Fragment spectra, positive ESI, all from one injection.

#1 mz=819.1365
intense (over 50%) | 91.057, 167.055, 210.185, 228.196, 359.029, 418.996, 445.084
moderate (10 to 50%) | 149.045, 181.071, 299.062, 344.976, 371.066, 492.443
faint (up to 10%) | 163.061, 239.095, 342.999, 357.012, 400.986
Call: Unknown. tR 12.0 min.

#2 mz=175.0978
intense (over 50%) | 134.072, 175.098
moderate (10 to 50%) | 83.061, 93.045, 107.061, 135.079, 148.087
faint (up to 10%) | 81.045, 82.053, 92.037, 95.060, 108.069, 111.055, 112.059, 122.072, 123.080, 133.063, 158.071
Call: Composition C9H11N4+; not identified further. Estimated probability 0.97. tR 12.0 min.
Assigned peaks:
- 175.098 precursor
- 158.071 C9H8N3+ (loss of NH3)
- 148.087 C8H10N3+ (loss of HCN)
- 135.079 C7H9N3+•
- 134.072 C7H8N3+ (loss of C2H3N)
- 122.072 C6H8N3+ (loss of C3H3N)
- 107.061 C6H7N2+ (loss of C3H4N2)
- 95.060 C5H7N2+ (loss of C4H4N2)
- 93.045 C5H5N2+ (loss of C4H6N2)
- 83.061 C4H7N2+ (loss of C5H4N2)
- 81.045 C4H5N2+ (loss of C5H6N2)

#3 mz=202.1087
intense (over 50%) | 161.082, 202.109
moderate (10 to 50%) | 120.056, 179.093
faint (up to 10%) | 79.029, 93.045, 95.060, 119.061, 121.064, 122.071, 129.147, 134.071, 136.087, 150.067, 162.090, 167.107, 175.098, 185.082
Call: Composition C10H12N5+; not identified further. Estimated probability 0.99. tR 12.1 min.
Assigned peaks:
- 202.109 precursor
- 175.098 C9H11N4+ (loss of HCN)
- 161.082 C8H9N4+ (loss of C2H3N)
- 134.071 C7H8N3+ (loss of C3H4N2)
- 120.056 C6H6N3+ (loss of C4H6N2)
- 93.045 C5H5N2+
- 79.029 C4H3N2+

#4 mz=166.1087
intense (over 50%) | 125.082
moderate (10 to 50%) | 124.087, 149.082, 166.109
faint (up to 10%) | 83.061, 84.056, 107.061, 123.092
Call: Composition C7H12N5+; not identified further. Estimated probability 1.00. tR 12.1 min.
Assigned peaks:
- 166.109 precursor
- 149.082 C7H9N4+ (loss of NH3)
- 125.082 C5H9N4+ (loss of C2H3N)
- 124.087 C6H10N3+ (loss of CH2N2)

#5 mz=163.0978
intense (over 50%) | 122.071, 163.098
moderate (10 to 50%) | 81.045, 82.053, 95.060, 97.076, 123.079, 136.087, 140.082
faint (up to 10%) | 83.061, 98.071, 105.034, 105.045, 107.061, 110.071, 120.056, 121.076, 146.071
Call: Composition C8H11N4+; not identified further. Estimated probability 1.00. tR 12.1 min.
Assigned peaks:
- 163.098 precursor
- 146.071 C8H8N3+ (loss of NH3)
- 136.087 C7H10N3+ (loss of HCN)
- 123.079 C6H9N3+•
- 122.071 C6H8N3+ (loss of C2H3N)
- 121.076 C7H9N2+ (loss of CH2N2)
- 97.076 C5H9N2+ (loss of C3H2N2)
- 95.060 C5H7N2+ (loss of C3H4N2)
- 81.045 C4H5N2+ (loss of C4H6N2)

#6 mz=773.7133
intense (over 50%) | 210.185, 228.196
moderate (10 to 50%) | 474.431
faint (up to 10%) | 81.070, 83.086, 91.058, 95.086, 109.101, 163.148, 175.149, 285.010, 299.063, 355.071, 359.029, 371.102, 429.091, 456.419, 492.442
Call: No annotation. tR 12.1 min.

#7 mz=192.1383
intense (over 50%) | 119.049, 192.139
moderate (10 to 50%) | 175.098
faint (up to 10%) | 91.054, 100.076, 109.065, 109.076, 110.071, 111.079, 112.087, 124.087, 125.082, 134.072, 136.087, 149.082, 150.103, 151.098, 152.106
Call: Composition C12H18NO+; not identified further. Class: Benzene and substituted derivatives. Estimated probability 1.00. tR 12.1 min.
Assigned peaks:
- 192.139 precursor
- 119.049 C8H7O+ (loss of C4H11N)
- 100.076 C5H10NO+ (loss of C7H8)

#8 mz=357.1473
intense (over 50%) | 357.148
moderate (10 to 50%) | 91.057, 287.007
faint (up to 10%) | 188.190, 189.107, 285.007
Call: Not annotated. tR 12.1 min.

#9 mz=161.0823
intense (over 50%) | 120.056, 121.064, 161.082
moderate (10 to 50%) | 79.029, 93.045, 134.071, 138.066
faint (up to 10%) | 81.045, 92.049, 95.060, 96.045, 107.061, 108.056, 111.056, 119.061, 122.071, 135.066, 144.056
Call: Composition C8H9N4+; not identified further. Estimated probability 1.00. tR 12.1 min.
Assigned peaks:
- 161.082 precursor
- 134.071 C7H8N3+ (loss of HCN)
- 121.064 C6H7N3+•
- 120.056 C6H6N3+ (loss of C2H3N)
- 93.045 C5H5N2+ (loss of C3H4N2)
- 79.029 C4H3N2+ (loss of C4H6N2)

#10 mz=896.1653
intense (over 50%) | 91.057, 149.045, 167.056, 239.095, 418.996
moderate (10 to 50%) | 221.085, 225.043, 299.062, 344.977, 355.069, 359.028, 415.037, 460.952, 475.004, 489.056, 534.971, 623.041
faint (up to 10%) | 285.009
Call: No confident match or formula. tR 12.1 min.

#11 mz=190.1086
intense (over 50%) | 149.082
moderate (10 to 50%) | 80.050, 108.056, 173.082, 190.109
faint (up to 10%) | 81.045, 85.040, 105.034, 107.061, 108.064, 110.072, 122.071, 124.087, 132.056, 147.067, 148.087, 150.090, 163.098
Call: Composition C9H12N5+; not identified further. Estimated probability 0.99. tR 12.2 min.
Assigned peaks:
- 190.109 precursor
- 173.082 C9H9N4+ (loss of NH3)
- 163.098 C8H11N4+ (loss of HCN)
- 149.082 C7H9N4+ (loss of C2H3N)
- 148.087 C8H10N3+ (loss of CH2N2)
- 132.056 C7H6N3+ (loss of C2H6N2)
- 124.087 C6H10N3+ (loss of C3H2N2)
- 122.071 C6H8N3+ (loss of C3H4N2)
- 110.072 C5H8N3+ (loss of C4H4N2)
- 108.056 C5H6N3+ (loss of C4H6N2)
- 107.061 C6H7N2+ (loss of C3H5N3)
- 80.050 C5H6N+

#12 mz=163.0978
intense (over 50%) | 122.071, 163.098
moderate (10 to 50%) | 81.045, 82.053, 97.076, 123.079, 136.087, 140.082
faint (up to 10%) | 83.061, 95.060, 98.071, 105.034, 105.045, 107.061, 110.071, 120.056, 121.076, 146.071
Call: Composition C8H11N4+; not identified further. Estimated probability 1.00. tR 12.2 min.
Assigned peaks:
- 163.098 precursor
- 146.071 C8H8N3+ (loss of NH3)
- 136.087 C7H10N3+ (loss of HCN)
- 123.079 C6H9N3+•
- 122.071 C6H8N3+ (loss of C2H3N)
- 121.076 C7H9N2+ (loss of CH2N2)
- 97.076 C5H9N2+ (loss of C3H2N2)
- 95.060 C5H7N2+ (loss of C3H4N2)
- 81.045 C4H5N2+ (loss of C4H6N2)

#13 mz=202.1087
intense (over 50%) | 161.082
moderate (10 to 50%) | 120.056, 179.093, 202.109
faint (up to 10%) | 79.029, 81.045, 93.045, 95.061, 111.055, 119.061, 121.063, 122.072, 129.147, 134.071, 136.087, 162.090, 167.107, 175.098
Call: Composition C10H12N5+; not identified further. Estimated probability 0.99. tR 12.2 min.
Assigned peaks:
- 202.109 precursor
- 175.098 C9H11N4+ (loss of HCN)
- 161.082 C8H9N4+ (loss of C2H3N)
- 134.071 C7H8N3+ (loss of C3H4N2)
- 120.056 C6H6N3+ (loss of C4H6N2)
- 93.045 C5H5N2+
- 79.029 C4H3N2+

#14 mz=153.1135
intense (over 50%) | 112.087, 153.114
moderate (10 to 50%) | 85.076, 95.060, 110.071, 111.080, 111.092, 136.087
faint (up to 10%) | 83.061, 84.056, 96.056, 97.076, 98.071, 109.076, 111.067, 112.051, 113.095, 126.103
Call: Composition C7H13N4+; not identified further. Estimated probability 1.00. tR 12.2 min.
Assigned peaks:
- 153.114 precursor
- 136.087 C7H10N3+ (loss of NH3)
- 126.103 C6H12N3+ (loss of HCN)
- 112.087 C5H10N3+ (loss of C2H3N)
- 111.092 C6H11N2+ (loss of CH2N2)
- 111.067 C4H7N4+ (loss of C3H6)
- 110.071 C5H8N3+ (loss of C2H5N)
- 109.076 C6H9N2+ (loss of CH4N2)
- 95.060 C5H7N2+ (loss of C2H6N2)
- 85.076 C4H9N2+ (loss of C3H4N2)

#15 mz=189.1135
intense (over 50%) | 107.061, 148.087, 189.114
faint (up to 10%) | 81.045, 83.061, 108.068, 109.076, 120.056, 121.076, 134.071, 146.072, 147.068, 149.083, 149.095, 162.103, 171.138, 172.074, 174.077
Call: Composition C10H13N4+; not identified further. Estimated probability 0.99. tR 12.2 min.
Assigned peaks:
- 189.114 precursor
- 148.087 C8H10N3+ (loss of C2H3N)
- 107.061 C6H7N2+ (loss of C4H6N2)

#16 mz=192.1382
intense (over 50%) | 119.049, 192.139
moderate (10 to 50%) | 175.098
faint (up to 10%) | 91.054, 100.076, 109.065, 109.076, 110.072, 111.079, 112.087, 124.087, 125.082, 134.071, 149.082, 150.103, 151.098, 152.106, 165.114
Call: Composition C12H18NO+; not identified further. Class: Benzene and substituted derivatives. Estimated probability 1.00. tR 12.2 min.
Assigned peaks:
- 192.139 precursor
- 119.049 C8H7O+ (loss of C4H11N)
- 100.076 C5H10NO+ (loss of C7H8)

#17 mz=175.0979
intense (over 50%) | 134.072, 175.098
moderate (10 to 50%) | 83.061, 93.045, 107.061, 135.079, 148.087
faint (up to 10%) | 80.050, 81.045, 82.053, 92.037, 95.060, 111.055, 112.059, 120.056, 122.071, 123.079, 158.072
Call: Composition C9H11N4+; not identified further. Estimated probability 0.97. tR 12.2 min.
Assigned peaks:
- 175.098 precursor
- 158.072 C9H8N3+ (loss of NH3)
- 148.087 C8H10N3+ (loss of HCN)
- 135.079 C7H9N3+•
- 134.072 C7H8N3+ (loss of C2H3N)
- 122.071 C6H8N3+ (loss of C3H3N)
- 107.061 C6H7N2+ (loss of C3H4N2)
- 95.060 C5H7N2+ (loss of C4H4N2)
- 93.045 C5H5N2+ (loss of C4H6N2)
- 83.061 C4H7N2+ (loss of C5H4N2)
- 80.050 C5H6N+ (loss of C4H5N3)

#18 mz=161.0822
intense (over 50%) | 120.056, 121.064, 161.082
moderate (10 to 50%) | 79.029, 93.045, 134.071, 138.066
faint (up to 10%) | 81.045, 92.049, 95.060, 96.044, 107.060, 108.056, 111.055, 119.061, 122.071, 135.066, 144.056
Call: Composition C8H9N4+; not identified further. Estimated probability 1.00. tR 12.2 min.
Assigned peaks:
- 161.082 precursor
- 134.071 C7H8N3+ (loss of HCN)
- 121.064 C6H7N3+•
- 120.056 C6H6N3+ (loss of C2H3N)
- 119.061 C7H7N2+ (loss of CH2N2)
- 95.060 C5H7N2+ (loss of C3H2N2)
- 93.045 C5H5N2+ (loss of C3H4N2)
- 79.029 C4H3N2+ (loss of C4H6N2)

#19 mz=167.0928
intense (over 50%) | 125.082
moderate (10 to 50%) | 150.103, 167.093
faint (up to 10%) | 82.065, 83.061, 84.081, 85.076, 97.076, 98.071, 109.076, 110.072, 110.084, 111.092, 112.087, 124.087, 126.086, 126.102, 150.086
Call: Likely formula C7H10N4O ([M+H]+, ion C7H11N4O+). Class: Organonitrogen compounds. Estimated probability 0.94. tR 12.2 min.
Assigned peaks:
- 167.093 precursor
- 125.082 C5H9N4+ (loss of C2H2O)
- 124.087 C6H10N3+ (loss of HNCO)
- 109.076 C6H9N2+ (loss of CH2N2O)
Ranked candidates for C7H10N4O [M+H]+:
- CC(=O)Nc1nc(C)nc(C)n1 (in silico), p=0.06
- CC(=O)Nc1nnc(C)c(C)n1 (in silico), p=0.05
- N-[6-(methylamino)pyrimidin-4-yl]acetamide, CNc1cc(NC(C)=O)ncn1, p=0.04
- something else, p=0.85

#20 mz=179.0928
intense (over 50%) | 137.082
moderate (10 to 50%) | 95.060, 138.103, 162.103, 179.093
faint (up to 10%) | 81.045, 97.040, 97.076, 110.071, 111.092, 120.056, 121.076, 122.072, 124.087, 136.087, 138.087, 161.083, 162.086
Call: Composition C8H11N4O+; not identified further. Estimated probability 0.96. tR 12.3 min.
Assigned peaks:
- 179.093 precursor
- 161.083 C8H9N4+ (loss of H2O)
- 137.082 C6H9N4+ (loss of C2H2O)
- 136.087 C7H10N3+ (loss of HNCO)
- 124.087 C6H10N3+ (loss of C2HNO)
- 122.072 C6H8N3+ (loss of C2H3NO)
- 121.076 C7H9N2+ (loss of CH2N2O)
- 120.056 C6H6N3+ (loss of C2H5NO)
- 111.092 C6H11N2+ (loss of C2N2O)
- 110.071 C5H8N3+ (loss of C3H3NO)
- 97.076 C5H9N2+ (loss of C3H2N2O)
- 97.040 C4H5N2O+ (loss of C4H6N2)
- 95.060 C5H7N2+ (loss of C3H4N2O)
- 81.045 C4H5N2+ (loss of C4H6N2O)

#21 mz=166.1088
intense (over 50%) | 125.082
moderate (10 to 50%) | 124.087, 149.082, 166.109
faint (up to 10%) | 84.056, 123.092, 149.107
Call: Composition C7H12N5+; not identified further. Estimated probability 1.00. tR 12.3 min.
Assigned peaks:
- 166.109 precursor
- 149.082 C7H9N4+ (loss of NH3)
- 125.082 C5H9N4+ (loss of C2H3N)
- 124.087 C6H10N3+ (loss of CH2N2)

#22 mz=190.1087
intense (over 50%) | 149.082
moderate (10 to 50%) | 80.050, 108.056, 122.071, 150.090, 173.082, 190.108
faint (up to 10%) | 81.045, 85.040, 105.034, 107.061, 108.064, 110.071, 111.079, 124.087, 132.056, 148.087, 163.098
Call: Composition C9H12N5+; not identified further. Estimated probability 0.99. tR 12.3 min.
Assigned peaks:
- 190.108 precursor
- 173.082 C9H9N4+ (loss of NH3)
- 163.098 C8H11N4+ (loss of HCN)
- 150.090 C7H10N4+•
- 149.082 C7H9N4+ (loss of C2H3N)
- 148.087 C8H10N3+ (loss of CH2N2)
- 132.056 C7H6N3+ (loss of C2H6N2)
- 124.087 C6H10N3+ (loss of C3H2N2)
- 122.071 C6H8N3+ (loss of C3H4N2)
- 110.071 C5H8N3+ (loss of C4H4N2)
- 108.056 C5H6N3+ (loss of C4H6N2)
- 107.061 C6H7N2+ (loss of C3H5N3)
- 80.050 C5H6N+

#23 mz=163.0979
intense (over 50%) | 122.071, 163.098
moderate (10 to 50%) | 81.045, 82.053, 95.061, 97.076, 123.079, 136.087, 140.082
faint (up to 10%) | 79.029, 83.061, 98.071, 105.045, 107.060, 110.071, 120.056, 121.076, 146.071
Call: Composition C8H11N4+; not identified further. Estimated probability 1.00. tR 12.3 min.
Assigned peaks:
- 163.098 precursor
- 136.087 C7H10N3+ (loss of HCN)
- 123.079 C6H9N3+•
- 122.071 C6H8N3+ (loss of C2H3N)
- 97.076 C5H9N2+ (loss of C3H2N2)
- 95.061 C5H7N2+ (loss of C3H4N2)
- 81.045 C4H5N2+ (loss of C4H6N2)

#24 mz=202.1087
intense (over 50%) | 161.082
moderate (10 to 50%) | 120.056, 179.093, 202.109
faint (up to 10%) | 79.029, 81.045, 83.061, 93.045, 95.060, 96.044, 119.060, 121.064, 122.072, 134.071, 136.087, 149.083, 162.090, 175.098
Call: Composition C10H12N5+; not identified further. Estimated probability 0.99. tR 12.3 min.
Assigned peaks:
- 202.109 precursor
- 175.098 C9H11N4+ (loss of HCN)
- 161.082 C8H9N4+ (loss of C2H3N)
- 134.071 C7H8N3+ (loss of C3H4N2)
- 120.056 C6H6N3+ (loss of C4H6N2)
- 93.045 C5H5N2+
- 79.029 C4H3N2+

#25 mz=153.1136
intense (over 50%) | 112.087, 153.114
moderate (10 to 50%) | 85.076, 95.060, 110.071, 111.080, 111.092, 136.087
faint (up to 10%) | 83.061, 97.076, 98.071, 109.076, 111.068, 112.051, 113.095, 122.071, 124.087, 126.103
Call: Composition C7H13N4+; not identified further. Estimated probability 1.00. tR 12.3 min.
Assigned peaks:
- 153.114 precursor
- 136.087 C7H10N3+ (loss of NH3)
- 112.087 C5H10N3+ (loss of C2H3N)
- 111.092 C6H11N2+ (loss of CH2N2)
- 110.071 C5H8N3+ (loss of C2H5N)
- 109.076 C6H9N2+ (loss of CH4N2)
- 95.060 C5H7N2+ (loss of C2H6N2)
- 85.076 C4H9N2+ (loss of C3H4N2)

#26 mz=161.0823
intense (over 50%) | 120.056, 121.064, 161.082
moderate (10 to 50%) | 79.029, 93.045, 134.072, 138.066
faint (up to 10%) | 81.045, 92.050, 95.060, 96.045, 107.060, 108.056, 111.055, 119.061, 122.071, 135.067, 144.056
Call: Composition C8H9N4+; not identified further. Estimated probability 1.00. tR 12.3 min.
Assigned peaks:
- 161.082 precursor
- 134.072 C7H8N3+ (loss of HCN)
- 121.064 C6H7N3+•
- 120.056 C6H6N3+ (loss of C2H3N)
- 93.045 C5H5N2+ (loss of C3H4N2)
- 79.029 C4H3N2+ (loss of C4H6N2)

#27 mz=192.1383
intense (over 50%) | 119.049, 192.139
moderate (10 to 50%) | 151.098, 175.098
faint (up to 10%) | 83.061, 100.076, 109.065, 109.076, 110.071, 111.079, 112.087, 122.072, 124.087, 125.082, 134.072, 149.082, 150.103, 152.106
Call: Composition C12H18NO+; not identified further. Class: Benzene and substituted derivatives. Estimated probability 1.00. tR 12.3 min.
Assigned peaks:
- 192.139 precursor
- 119.049 C8H7O+ (loss of C4H11N)
- 100.076 C5H10NO+ (loss of C7H8)

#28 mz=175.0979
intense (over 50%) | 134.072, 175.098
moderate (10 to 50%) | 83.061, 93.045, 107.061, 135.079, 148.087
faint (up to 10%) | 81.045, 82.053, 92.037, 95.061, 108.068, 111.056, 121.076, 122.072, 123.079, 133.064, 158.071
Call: Composition C9H11N4+; not identified further. Estimated probability 0.97. tR 12.3 min.
Assigned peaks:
- 175.098 precursor
- 158.071 C9H8N3+ (loss of NH3)
- 148.087 C8H10N3+ (loss of HCN)
- 135.079 C7H9N3+•
- 134.072 C7H8N3+ (loss of C2H3N)
- 122.072 C6H8N3+ (loss of C3H3N)
- 121.076 C7H9N2+ (loss of C2H2N2)
- 107.061 C6H7N2+ (loss of C3H4N2)
- 95.061 C5H7N2+ (loss of C4H4N2)
- 93.045 C5H5N2+ (loss of C4H6N2)
- 83.061 C4H7N2+ (loss of C5H4N2)
- 81.045 C4H5N2+ (loss of C5H6N2)

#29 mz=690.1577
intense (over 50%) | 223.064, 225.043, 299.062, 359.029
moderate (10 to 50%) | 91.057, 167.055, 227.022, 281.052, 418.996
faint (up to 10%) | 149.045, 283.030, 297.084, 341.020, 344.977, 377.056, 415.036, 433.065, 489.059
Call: Not annotated. tR 12.3 min.

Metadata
Source given for the study: environmental samples
Instrument: Q Exactive
Study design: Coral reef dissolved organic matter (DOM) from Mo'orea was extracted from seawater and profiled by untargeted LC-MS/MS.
Setting: coral reef, Mo'orea
Method: Q Exactive LC-MS/MS, PPL extract
Material: seawater DOM (PPL extract)
Study: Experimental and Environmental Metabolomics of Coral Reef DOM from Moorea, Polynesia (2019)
